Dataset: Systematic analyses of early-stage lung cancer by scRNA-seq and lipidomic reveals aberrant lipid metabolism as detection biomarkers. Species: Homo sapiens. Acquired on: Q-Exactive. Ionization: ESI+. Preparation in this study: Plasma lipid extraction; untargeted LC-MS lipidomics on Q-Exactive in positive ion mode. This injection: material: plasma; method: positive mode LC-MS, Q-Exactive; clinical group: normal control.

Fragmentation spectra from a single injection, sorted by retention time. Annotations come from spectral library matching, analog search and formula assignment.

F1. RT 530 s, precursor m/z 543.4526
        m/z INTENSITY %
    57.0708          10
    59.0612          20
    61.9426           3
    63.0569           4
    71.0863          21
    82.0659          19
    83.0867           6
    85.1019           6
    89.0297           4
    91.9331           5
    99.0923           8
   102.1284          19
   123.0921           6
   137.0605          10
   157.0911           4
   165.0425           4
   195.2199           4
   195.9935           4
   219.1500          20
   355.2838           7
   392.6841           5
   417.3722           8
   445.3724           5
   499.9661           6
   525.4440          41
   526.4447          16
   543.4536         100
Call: Precursor ion composition C34H59N2O3+; no structure assigned.
Assigned peaks: 57.0708 C4H9+ | 59.0612 C2H7N2+ | 71.0863 C5H11+ | 82.0659 C5H8N+ | 83.0867 C6H11+ | 85.1019 C6H13+ | 99.0923 C5H11N2+ | 102.1284 C6H16N+ | 123.0921 C7H11N2+ | 137.0605 C8H9O2+ | 219.1500 C13H19N2O+ | 417.3722 C28H49O2+ | 445.3724 C29H49O3+ (loss of C5H10N2) | 525.4440 C34H57N2O2+ (loss of H2O) | 543.4536 C34H59N2O3+ precursor

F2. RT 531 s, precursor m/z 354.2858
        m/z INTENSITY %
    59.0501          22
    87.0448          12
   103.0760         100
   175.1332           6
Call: C17H40NO6+; most likely C17H36O6 as [M+NH4]+. No structure assigned. Likely class: Organooxygen compounds.
Assigned peaks: 59.0501 C3H7O+ | 87.0448 C4H7O2+ | 103.0760 C5H11O2+ | 175.1332 C9H19O3+
Structure candidates for C17H36O6 [M+NH4]+, most likely first: CCCCOCCOCCOCOCCOCCOCCCC (42%) | not listed (58%)

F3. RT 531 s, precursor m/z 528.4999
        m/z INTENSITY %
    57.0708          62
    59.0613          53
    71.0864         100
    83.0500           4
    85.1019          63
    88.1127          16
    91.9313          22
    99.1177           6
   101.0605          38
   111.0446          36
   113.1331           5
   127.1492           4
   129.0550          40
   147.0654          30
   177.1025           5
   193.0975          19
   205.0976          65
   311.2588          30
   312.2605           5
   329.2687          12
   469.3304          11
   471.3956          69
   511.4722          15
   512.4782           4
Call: C32H66NO4+; most likely C32H62O4 as [M+NH4]+. No structure assigned. Likely class: Fatty Acyls.
Assigned peaks: 57.0708 C4H9+ | 71.0864 C5H11+ | 83.0500 C5H7O+ | 85.1019 C6H13+ | 99.1177 C7H15+ | 101.0605 C5H9O2+ | 111.0446 C6H7O2+ | 113.1331 C8H17+ | 127.1492 C9H19+ | 129.0550 C6H9O3+ | 147.0654 C6H11O4+ | 329.2687 C19H37O4+ | 511.4722 C32H63O4+ (loss of NH3)
Structure candidates for C32H62O4 [M+NH4]+, most likely first: bis(11-methyldodecyl) hexanedioate, CC(C)CCCCCCCCCCOC(=O)CCCCC(=O)OCCCCCCCCCCC(C)C (10%) | ditridecyl hexanedioate, CCCCCCCCCCCCCOC(=O)CCCCC(=O)OCCCCCCCCCCCCC (3%) | not listed (87%)

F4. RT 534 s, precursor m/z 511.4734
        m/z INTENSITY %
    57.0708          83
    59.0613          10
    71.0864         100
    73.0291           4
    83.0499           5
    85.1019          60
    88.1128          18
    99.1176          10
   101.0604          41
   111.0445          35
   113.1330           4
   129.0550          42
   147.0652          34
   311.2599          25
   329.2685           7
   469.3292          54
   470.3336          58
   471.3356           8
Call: The ion is C32H63O4+. Likely class: Fatty Acyls.
Assigned peaks: 57.0708 C4H9+ | 71.0864 C5H11+ | 73.0291 C3H5O2+ | 83.0499 C5H7O+ | 85.1019 C6H13+ | 99.1176 C7H15+ | 101.0604 C5H9O2+ | 111.0445 C6H7O2+ | 113.1330 C8H17+ | 129.0550 C6H9O3+ | 147.0652 C6H11O4+ | 311.2599 C19H35O3+ | 329.2685 C19H37O4+

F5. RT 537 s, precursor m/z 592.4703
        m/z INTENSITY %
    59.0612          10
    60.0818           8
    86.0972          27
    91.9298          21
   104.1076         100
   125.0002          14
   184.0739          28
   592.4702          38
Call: Level 3: C32H66NO6P | [M+H]+ | LPC O-24:1 or isomer. Class: ether lysophosphatidylcholine.
Assigned peaks: 86.0972 C5H12N+ | 104.1076 C5H14NO+ | 125.0002 C2H6O4P+ | 592.4702 C32H67NO6P+ precursor

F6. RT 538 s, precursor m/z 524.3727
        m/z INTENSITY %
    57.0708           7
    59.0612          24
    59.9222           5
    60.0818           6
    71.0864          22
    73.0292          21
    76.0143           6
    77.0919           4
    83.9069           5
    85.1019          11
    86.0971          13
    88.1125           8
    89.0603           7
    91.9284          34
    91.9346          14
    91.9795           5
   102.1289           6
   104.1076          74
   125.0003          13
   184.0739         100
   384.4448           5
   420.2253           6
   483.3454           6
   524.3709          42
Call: LPC 18:0, C26H54NO7P, [M+H]+; lysophosphatidylcholine by its class-specific fragments.
Assigned peaks: 57.0708 C4H9+ | 60.0818 C3H10N+ | 71.0864 C5H11+ | 73.0292 C3H5O2+ | 85.1019 C6H13+ | 86.0971 C5H12N+ | 88.1125 C5H14N+ | 102.1289 C6H16N+ | 104.1076 C5H14NO+ | 125.0003 C2H6O4P+ | 483.3454 C24H52O7P+ (loss of C2H3N) | 524.3709 C26H55NO7P+ precursor

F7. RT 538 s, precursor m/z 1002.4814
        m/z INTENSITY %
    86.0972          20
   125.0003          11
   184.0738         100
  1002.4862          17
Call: No confident match or formula.

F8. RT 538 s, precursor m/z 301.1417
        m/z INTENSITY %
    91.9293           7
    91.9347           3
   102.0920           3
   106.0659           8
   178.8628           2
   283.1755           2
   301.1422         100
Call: No annotation.
